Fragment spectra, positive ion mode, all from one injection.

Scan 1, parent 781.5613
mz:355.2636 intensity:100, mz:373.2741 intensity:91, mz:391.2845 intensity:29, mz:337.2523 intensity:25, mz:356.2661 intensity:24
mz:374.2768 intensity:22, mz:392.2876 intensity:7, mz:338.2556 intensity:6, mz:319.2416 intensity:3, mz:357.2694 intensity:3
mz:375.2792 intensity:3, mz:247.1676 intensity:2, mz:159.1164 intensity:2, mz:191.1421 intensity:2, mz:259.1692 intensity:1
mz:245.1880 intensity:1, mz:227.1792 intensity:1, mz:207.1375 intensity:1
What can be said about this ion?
Assigned ions: 391.2845 C24H39O4+, 373.2741 C24H37O3+, 355.2636 C24H35O2+, 337.2523 C24H33O+. Composition C48H77O8+; not identified further. Likely class: Steroids and steroid derivatives. Estimated probability 1.00. RT 7.7 min.

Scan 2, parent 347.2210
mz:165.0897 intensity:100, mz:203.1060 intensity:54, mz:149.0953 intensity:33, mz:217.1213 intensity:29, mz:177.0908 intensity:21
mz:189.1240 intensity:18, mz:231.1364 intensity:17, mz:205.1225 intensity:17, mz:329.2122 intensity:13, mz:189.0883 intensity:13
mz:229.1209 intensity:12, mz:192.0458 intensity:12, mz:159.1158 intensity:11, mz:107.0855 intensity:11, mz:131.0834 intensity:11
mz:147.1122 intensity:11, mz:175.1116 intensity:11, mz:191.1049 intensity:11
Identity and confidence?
Peaks explained: 203.1060 C13H15O2+, 165.0897 C10H13O2+, 149.0953 C10H13O+. C21H31O4+; most likely C21H30O4 as [M+H]+. No structure assigned. Estimated probability 0.91. RT 7.9 min.
Structure candidates for C21H30O4 [M+H]+, most likely first: Cc1c(C)c2c(c(C)c1O)C=CC(C)(CCCC(C)CCC(=O)O)O2 (in silico) (0.13) | none of these (0.87)

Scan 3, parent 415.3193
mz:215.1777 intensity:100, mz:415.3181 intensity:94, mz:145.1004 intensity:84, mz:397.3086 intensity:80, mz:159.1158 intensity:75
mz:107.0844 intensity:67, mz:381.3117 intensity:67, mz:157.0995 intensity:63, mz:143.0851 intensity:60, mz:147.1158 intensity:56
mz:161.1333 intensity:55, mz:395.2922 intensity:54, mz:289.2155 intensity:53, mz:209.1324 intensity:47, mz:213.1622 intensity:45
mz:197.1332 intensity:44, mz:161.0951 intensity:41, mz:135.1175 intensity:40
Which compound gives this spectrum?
Peaks explained: 397.3086 C27H41O2+, 215.1777 C16H23+, 159.1158 C12H15+, 145.1004 C11H13+, 143.0851 C11H11+, 107.0844 C8H11+. Composition C27H43O3+; not identified further. Likely class: Steroids and steroid derivatives. Estimated probability 1.00. RT 7.9 min.
Structure candidates for C27H42O3 [M+H]+, most likely first: diosgenin, CC1CCC2(OC1)OC1CC3C4CC=C5CC(O)CCC5(C)C4CCC3(C)C1C2C (0.15) | none of these (0.85)

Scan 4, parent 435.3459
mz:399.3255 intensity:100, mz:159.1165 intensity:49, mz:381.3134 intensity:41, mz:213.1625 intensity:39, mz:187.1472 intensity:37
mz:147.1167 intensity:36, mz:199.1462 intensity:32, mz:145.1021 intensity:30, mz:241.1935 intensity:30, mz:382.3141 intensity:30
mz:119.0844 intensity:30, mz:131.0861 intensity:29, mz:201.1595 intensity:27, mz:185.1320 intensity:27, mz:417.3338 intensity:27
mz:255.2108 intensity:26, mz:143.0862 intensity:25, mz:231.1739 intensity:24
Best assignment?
Assigned ions: 399.3255 C27H43O2+, 159.1165 C12H15+. Composition C27H47O4+; not identified further. Likely class: Steroids and steroid derivatives. Estimated probability 1.00. RT 7.8 min.

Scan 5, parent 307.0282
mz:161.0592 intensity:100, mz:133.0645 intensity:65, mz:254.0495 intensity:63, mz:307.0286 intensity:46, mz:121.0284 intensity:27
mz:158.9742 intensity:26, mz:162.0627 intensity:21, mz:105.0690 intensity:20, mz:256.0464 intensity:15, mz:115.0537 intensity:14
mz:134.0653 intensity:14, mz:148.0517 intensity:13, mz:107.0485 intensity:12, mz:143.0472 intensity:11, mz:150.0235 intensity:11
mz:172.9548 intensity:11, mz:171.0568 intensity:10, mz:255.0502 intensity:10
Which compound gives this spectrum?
Fragments: 161.0592 C10H9O2+, 133.0645 C9H9O+. C16H13Cl2O2+; most likely C16H12Cl2O2 as [M+H]+. No structure assigned. Estimated probability 0.92. RT 8.0 min.

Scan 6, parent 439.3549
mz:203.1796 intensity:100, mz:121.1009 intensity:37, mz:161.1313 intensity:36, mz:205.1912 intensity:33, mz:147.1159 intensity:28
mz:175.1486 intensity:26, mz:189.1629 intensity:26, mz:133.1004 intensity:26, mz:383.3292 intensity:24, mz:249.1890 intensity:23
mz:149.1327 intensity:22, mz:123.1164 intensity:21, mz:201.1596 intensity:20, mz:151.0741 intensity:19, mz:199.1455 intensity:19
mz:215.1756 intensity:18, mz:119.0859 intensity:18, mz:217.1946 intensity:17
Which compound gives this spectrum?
Fragment formulas: 203.1796 C15H23+, 189.1629 C14H21+, 175.1486 C13H19+, 161.1313 C12H17+, 147.1159 C11H15+, 121.1009 C9H13+. Composition C30H47O2+; not identified further. Estimated probability 0.93. RT 8.7 min.

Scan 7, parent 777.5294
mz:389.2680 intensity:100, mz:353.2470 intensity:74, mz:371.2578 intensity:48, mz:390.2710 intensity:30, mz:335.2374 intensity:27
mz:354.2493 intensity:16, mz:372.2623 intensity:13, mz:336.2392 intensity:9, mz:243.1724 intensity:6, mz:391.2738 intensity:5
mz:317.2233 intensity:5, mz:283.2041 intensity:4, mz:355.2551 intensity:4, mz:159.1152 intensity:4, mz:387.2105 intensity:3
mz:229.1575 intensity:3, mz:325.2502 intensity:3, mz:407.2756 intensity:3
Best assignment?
Main product ions: 389.2680 C24H37O4+, 371.2578 C24H35O3+, 353.2470 C24H33O2+, 335.2374 C24H31O+. Best ion formula, uncertain: C48H73O8+. Likely class: Steroids and steroid derivatives. Estimated probability 0.89. RT 8.0 min.

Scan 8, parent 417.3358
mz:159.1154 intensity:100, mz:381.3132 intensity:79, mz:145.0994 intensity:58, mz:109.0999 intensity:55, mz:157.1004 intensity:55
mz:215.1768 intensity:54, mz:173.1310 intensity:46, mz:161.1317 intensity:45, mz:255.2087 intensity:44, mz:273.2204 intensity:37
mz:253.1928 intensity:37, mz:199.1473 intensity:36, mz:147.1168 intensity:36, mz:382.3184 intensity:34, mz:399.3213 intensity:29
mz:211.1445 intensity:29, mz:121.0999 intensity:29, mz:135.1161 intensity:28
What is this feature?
Assigned ions: 381.3132 C27H41O+, 159.1154 C12H15+, 157.1004 C12H13+, 109.0999 C8H13+. Composition C27H45O3+; not identified further. Likely class: Steroids and steroid derivatives. Estimated probability 1.00. RT 7.7 min.

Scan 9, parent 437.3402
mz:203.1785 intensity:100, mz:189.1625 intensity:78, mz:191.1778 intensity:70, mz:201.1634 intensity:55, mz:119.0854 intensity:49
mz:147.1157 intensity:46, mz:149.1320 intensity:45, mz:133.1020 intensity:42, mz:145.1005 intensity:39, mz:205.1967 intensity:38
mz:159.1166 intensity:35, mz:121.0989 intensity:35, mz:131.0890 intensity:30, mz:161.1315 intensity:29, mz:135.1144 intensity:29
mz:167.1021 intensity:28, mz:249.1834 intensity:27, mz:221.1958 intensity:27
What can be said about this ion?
Fragment formulas: 203.1785 C15H23+, 189.1625 C14H21+. Composition C30H45O2+; not identified further. Likely class: Prenol lipids. Estimated probability 1.00. RT 8.8 min.

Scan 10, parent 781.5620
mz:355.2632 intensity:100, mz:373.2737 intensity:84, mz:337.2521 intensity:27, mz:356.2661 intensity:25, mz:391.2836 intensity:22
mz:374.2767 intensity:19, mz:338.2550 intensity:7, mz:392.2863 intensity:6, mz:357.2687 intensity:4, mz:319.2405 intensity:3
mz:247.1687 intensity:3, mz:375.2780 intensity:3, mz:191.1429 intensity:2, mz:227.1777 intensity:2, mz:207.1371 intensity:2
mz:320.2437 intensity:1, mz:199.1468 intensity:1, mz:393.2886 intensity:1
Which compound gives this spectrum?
Fragment formulas: 391.2836 C24H39O4+, 373.2737 C24H37O3+, 355.2632 C24H35O2+, 337.2521 C24H33O+. Composition C48H77O8+; not identified further. Estimated probability 1.00. RT 7.7 min.

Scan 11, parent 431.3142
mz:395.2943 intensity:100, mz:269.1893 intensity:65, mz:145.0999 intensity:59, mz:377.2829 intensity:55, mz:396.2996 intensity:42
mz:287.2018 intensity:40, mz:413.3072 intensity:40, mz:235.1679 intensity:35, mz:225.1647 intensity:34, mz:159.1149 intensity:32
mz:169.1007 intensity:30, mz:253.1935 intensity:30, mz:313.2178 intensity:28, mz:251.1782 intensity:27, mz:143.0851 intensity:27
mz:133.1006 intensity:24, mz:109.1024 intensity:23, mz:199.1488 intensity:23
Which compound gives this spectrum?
Assigned ions: 395.2943 C27H39O2+, 269.1893 C19H25O+, 145.0999 C11H13+. Composition C27H43O4+; not identified further. Estimated probability 1.00. RT 8.0 min.

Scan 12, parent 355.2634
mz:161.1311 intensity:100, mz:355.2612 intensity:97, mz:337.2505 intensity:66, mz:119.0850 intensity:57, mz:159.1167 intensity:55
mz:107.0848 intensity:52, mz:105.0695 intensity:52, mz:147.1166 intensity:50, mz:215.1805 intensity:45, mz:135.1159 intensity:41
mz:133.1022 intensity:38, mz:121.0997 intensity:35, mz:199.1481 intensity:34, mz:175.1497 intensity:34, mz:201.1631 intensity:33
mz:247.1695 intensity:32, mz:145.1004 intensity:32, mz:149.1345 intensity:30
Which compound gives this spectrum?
Main product ions: 337.2505 C24H33O+, 161.1311 C12H17+. Composition C24H35O2+; not identified further. Likely class: Steroids and steroid derivatives. May be an in-source fragment. Estimated probability 1.00. RT 7.7 min.

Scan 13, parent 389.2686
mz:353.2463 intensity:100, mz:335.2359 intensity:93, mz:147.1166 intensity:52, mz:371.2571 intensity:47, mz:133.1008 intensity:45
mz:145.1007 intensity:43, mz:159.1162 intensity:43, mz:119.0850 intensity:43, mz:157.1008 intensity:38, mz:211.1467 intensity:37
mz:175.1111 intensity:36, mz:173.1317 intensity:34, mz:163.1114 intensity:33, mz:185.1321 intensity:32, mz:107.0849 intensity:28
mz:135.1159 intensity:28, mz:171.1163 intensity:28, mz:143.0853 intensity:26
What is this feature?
Fragments: 353.2463 C24H33O2+, 335.2359 C24H31O+. Composition C24H37O4+; not identified further. Likely class: Steroids and steroid derivatives. Estimated probability 1.00. RT 8.0 min.

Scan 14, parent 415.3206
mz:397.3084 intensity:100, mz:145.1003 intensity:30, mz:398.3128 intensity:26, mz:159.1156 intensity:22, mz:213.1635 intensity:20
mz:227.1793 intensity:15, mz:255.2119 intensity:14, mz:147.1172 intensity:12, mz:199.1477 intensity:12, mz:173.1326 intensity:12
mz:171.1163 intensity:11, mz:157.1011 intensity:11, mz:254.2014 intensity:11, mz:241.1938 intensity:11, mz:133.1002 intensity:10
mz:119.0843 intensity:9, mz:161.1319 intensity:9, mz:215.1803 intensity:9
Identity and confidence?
Fragment formulas: 397.3084 C27H41O2+, 145.1003 C11H13+. C27H46O5, seen as [M+H-2H2O]+. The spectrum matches trihydroxycholestanoic acid, C1C2C(C(O)CC3CC(O)CCC32C)C2CCC(C(C)CCCC(C)C(=O)O)C2(C)C1O (MSI level 2). RT 8.5 min.

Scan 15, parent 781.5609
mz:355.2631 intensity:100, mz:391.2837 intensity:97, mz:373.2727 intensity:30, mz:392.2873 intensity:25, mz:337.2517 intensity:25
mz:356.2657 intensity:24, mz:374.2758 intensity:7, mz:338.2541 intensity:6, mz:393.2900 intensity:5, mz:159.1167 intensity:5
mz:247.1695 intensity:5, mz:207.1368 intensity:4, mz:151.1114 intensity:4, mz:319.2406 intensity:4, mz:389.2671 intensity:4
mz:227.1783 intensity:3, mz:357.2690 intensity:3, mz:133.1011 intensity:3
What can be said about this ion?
Peaks explained: 391.2837 C24H39O4+, 373.2727 C24H37O3+, 355.2631 C24H35O2+, 337.2517 C24H33O+, 247.1695 C16H23O2+, 159.1167 C12H15+. Composition C48H77O8+; not identified further. Likely class: Steroids and steroid derivatives. Estimated probability 0.99. RT 7.6 min.

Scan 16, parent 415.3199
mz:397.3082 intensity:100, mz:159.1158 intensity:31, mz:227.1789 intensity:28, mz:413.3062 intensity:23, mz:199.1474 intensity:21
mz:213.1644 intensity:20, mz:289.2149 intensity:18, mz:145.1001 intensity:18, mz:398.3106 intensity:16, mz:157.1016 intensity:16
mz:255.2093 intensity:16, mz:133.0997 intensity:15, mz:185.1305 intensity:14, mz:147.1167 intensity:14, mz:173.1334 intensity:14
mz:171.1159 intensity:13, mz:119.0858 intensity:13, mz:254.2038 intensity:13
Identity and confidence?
Peaks explained: 397.3082 C27H41O2+, 227.1789 C17H23+, 159.1158 C12H15+. [M+H-2H2O]+, C27H46O5, CC(CCCC(C)C1CCC2C3C(O)CC4CC(O)CCC4(C)C3CC(O)C12C)C(=O)O, trihydroxycholestanoic acid [level 2]. RT 8.5 min.

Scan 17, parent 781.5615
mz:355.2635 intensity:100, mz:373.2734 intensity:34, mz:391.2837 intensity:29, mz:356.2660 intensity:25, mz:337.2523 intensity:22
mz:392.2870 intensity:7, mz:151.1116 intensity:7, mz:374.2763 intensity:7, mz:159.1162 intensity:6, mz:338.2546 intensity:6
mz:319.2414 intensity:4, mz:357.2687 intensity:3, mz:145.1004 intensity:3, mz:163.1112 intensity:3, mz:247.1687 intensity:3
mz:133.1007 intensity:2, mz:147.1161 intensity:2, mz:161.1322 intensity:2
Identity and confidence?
Fragment formulas: 391.2837 C24H39O4+, 373.2734 C24H37O3+, 355.2635 C24H35O2+, 337.2523 C24H33O+. Composition C48H77O8+; not identified further. Likely class: Steroids and steroid derivatives. Estimated probability 1.00. RT 7.6 min.

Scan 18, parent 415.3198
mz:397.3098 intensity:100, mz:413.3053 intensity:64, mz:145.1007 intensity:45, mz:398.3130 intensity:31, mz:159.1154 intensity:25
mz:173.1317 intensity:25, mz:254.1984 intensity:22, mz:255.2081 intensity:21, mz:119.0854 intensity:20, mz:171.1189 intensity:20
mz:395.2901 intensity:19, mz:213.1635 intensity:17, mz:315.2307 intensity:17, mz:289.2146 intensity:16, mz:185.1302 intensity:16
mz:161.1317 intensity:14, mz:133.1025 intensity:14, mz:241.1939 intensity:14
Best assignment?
Assigned ions: 397.3098 C27H41O2+, 145.1007 C11H13+. Composition C27H43O3+; not identified further. Likely class: Steroids and steroid derivatives. Estimated probability 1.00. RT 8.6 min.

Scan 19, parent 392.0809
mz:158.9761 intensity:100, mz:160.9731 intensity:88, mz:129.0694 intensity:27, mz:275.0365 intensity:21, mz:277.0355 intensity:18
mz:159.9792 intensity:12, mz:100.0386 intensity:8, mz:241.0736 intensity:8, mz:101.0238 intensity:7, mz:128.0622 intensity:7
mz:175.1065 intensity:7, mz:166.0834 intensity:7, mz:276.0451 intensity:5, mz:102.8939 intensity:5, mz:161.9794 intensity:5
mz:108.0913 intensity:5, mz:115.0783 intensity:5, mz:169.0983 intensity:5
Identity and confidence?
Fragments: 275.0365 C16H13Cl2+, 158.9761 C7H5Cl2+, 129.0694 C10H9+. Composition C20H20Cl2NO3+; not identified further. Estimated probability 0.91. RT 8.3 min.

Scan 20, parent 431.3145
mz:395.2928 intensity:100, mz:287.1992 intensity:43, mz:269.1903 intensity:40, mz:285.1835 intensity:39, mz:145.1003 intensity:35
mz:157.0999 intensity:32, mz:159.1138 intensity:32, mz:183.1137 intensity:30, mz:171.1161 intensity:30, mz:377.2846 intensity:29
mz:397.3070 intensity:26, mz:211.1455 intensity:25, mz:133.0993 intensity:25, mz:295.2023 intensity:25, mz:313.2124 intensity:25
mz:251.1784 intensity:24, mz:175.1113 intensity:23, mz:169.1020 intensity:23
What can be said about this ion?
Main product ions: 395.2928 C27H39O2+, 287.1992 C19H27O2+, 285.1835 C19H25O2+, 269.1903 C19H25O+, 157.0999 C12H13+, 145.1003 C11H13+. Composition C27H43O4+; not identified further. Likely class: Steroids and steroid derivatives. Estimated probability 1.00. RT 7.9 min.

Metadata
The study covers: Homo sapiens, Rattus norvegicus
Mass spectrometer: maXis
Preparation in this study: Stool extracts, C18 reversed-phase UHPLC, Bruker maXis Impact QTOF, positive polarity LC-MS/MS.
Material: stool
Method: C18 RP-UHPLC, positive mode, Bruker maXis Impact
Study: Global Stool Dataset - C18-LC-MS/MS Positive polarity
